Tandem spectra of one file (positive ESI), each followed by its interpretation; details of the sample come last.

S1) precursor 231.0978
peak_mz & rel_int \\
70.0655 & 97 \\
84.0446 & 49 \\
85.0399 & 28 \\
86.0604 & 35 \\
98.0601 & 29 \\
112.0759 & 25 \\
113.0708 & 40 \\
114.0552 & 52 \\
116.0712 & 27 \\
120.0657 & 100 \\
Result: The ion is C9H15N2O5+. Likely class: Carboxylic acids and derivatives. Observed at 0.4 min.
Peak formulas, by exact mass: 70.0655 = C4H8N+; 84.0446 = C4H6NO+; 85.0399 = C3H5N2O+; 86.0604 = C4H8NO+; 98.0601 = C5H8NO+; 112.0759 = C6H10NO+; 113.0708 = C5H9N2O+; 114.0552 = C5H8NO2+; 116.0712 = C5H10NO2+; 120.0657 = C4H10NO3+

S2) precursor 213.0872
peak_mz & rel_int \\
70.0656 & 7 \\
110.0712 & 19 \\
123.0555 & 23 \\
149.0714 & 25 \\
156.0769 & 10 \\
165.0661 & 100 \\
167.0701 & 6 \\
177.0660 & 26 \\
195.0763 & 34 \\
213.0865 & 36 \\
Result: The ion is C9H13N2O4+. Observed at 0.3 min.
Peak formulas, by exact mass: 70.0656 = C4H8N+; 123.0555 = C6H7N2O+ (C3H6O3 lost); 149.0714 = C8H9N2O+ (CH2O2 + H2O lost); 165.0661 = C8H9N2O2+ (CH4O2 lost); 177.0660 = C9H9N2O2+ (2 H2O lost); 195.0763 = C9H11N2O3+ (H2O lost); 213.0865 = precursor
Structure candidates, most likely first: O=c1nccc(C2CC(O)C(CO)O2)[nH]1 as [M+H]+, p=19%; CC(=O)c1ncc(C(O)C(O)C(O)CO)[nH]1 as [M+H-H2O]+, p=16%; 2-(hydroxymethyl)-5-pyrimidin-4-yloxolane-3,4-diol, OCC1OC(c2ccncn2)C(O)C1O as [M+H]+, p=10%; O=c1ncc(C2CC(O)C(CO)O2)c[nH]1 as [M+H]+, p=5%; 2-(hydroxymethyl)-5-pyrazin-2-yloxolane-3,4-diol, OCC1OC(c2cnccn2)C(O)C1O as [M+H]+, p=4%; none of these, p=46%

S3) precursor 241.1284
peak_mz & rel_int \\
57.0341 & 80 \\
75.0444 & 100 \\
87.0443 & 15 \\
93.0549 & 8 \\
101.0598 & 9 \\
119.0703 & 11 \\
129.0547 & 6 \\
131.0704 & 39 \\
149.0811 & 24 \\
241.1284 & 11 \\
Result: C9H21O7+; most likely C9H20O7 as [M+H]+. No structure assigned. Likely class: Glycerolipids. Observed at 0.3 min.
Peak formulas, by exact mass: 57.0341 = C3H5O+; 75.0444 = C3H7O2+; 87.0443 = C4H7O2+; 93.0549 = C3H9O3+; 101.0598 = C5H9O2+; 119.0703 = C5H11O3+; 129.0547 = C6H9O3+; 131.0704 = C6H11O3+; 149.0811 = C6H13O4+ (C3H8O3 lost); 241.1284 = precursor
Structure candidates for C9H20O7 [M+H]+, most likely first: OCC(O)COCC(O)COCC(O)CO, p=24%; OCC(O)COCC(CO)OCC(O)CO, p=5%; OCC(O)COCC(O)COC(CO)CO, p=5%; OCC(CO)OCC(O)COC(CO)CO, p=4%; OCC(CO)OCC(CO)OC(CO)CO, p=3%; none of these, p=59%

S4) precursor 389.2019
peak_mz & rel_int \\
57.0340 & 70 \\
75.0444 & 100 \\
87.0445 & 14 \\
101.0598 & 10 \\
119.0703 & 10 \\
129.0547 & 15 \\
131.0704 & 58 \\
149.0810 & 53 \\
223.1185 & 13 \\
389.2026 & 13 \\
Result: C15H33O11+; most likely C15H32O11 as [M+H]+. No structure assigned. Likely class: Glycerolipids. Observed at 0.4 min.
Peak formulas, by exact mass: 57.0340 = C3H5O+; 75.0444 = C3H7O2+; 87.0445 = C4H7O2+; 101.0598 = C5H9O2+; 119.0703 = C5H11O3+; 129.0547 = C6H9O3+; 131.0704 = C6H11O3+; 149.0810 = C6H13O4+; 223.1185 = C9H19O6+; 389.2026 = precursor
Structure candidates for C15H32O11 [M+H]+, most likely first: OCC(O)COCC(O)COCC(O)COCC(O)COCC(O)CO, p=10%; OCC(O)COCC(COCC(CO)OCC(O)CO)OCC(O)CO, p=5%; none of these, p=85%

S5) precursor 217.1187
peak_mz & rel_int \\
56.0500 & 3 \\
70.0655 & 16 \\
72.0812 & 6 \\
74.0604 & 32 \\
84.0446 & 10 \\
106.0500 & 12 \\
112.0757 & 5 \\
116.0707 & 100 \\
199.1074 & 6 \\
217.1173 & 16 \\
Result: C9H16N2O4, [M+H]+: H-thr-pro-oh or an isomer (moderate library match). CC(O)C(N)C(=O)N1CCCC1C(=O)O. (Organic acids and derivatives / Carboxylic acids and derivatives). Observed at 0.3 min.
Peak formulas, by exact mass: 56.0500 = C3H6N+; 70.0655 = C4H8N+; 72.0812 = C4H10N+; 74.0604 = C3H8NO+; 84.0446 = C4H6NO+; 116.0707 = C5H10NO2+; 199.1074 = C9H15N2O3+ (H2O lost); 217.1173 = precursor

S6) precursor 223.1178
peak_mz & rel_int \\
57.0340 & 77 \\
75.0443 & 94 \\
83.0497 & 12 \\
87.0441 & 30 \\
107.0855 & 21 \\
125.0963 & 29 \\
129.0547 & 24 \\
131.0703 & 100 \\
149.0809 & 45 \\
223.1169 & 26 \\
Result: C9H19O6+; most likely C9H18O6 as [M+H]+. No structure assigned. Observed at 0.4 min.
Peak formulas, by exact mass: 57.0340 = C3H5O+; 75.0443 = C3H7O2+; 83.0497 = C5H7O+; 87.0441 = C4H7O2+; 107.0855 = C8H11+; 125.0963 = C8H13O+ (CH6O5 lost); 129.0547 = C6H9O3+ (C3H10O3 lost); 131.0703 = C6H11O3+ (C3H8O3 lost); 149.0809 = C6H13O4+ (C3H6O2 lost); 223.1169 = precursor
Structure candidates for C9H18O6 [M+H]+, most likely first: OCC(O)COCC1COC(CO)CO1, p=16%; OCC(O)COCC(O)COCC1CO1 (in silico), p=7%; 3-[3-hydroxy-2-(oxiran-2-ylmethoxy)propoxy]propane-1,2-diol, OCC(O)COCC(CO)OCC1CO1, p=7%; OCC(O)COCC1COCC(CO)O1, p=4%; none of these, p=66%

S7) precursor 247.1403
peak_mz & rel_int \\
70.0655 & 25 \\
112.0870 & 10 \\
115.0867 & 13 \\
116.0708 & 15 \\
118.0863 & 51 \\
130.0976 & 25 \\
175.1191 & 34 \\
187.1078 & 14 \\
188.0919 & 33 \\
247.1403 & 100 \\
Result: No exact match. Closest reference: a known compound, CCC(=O)NC(CCCN=C(N)N)C(=O)O ([M+H]+ 231.1452), shifted by +15.9949 (+O). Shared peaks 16, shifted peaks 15. So [M+H]+ of C9H18N4O4. Suggests an extra oxygen (hydroxylated or oxidized form). Treat the relationship as a lead only. Observed at 0.3 min.
Peak formulas, by exact mass: 70.0655 = C4H8N+; 112.0870 = C5H10N3+; 115.0867 = C5H11N2O+; 116.0708 = C5H10NO2+; 130.0976 = C5H12N3O+; 175.1191 = C6H15N4O2+ (C3H4O2 lost); 187.1078 = C8H15N2O3+ (CH4N2O lost); 188.0919 = C8H14NO4+ (CH5N3 lost); 247.1403 = precursor

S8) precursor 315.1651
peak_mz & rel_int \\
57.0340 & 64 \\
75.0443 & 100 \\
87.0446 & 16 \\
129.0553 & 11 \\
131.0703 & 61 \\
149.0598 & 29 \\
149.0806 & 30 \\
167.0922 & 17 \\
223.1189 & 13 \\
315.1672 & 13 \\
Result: C12H27O9+; most likely C12H26O9 as [M+H]+. No structure assigned. Likely class: Glycerolipids. Observed at 0.4 min.
Peak formulas, by exact mass: 57.0340 = C3H5O+; 75.0443 = C3H7O2+; 87.0446 = C4H7O2+; 129.0553 = C6H9O3+; 131.0703 = C6H11O3+; 149.0598 = C9H9O2+; 149.0806 = C6H13O4+; 167.0922 = C6H15O5+; 315.1672 = precursor
Structure candidates for C12H26O9 [M+H]+, most likely first: OCC(O)COCC(O)COCC(O)COCC(O)CO, p=24%; OCC(O)COCC(O)COCC(CO)OCC(O)CO, p=12%; 3-[2,3-bis(2,3-dihydroxypropoxy)propoxy]propane-1,2-diol, OCC(O)COCC(COCC(O)CO)OCC(O)CO, p=11%; OCC(O)COC(CO)COCC(CO)OCC(O)CO, p=4%; none of these, p=49%

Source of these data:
Organism: Homo sapiens
MS platform: Q Exactive
Study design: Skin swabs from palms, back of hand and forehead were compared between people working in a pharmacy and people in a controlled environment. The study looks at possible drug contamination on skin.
Run details: material: skin swab
Dataset: Pharm vs Control Skin study
Keywords: Skin, Metabolomics, Drugs
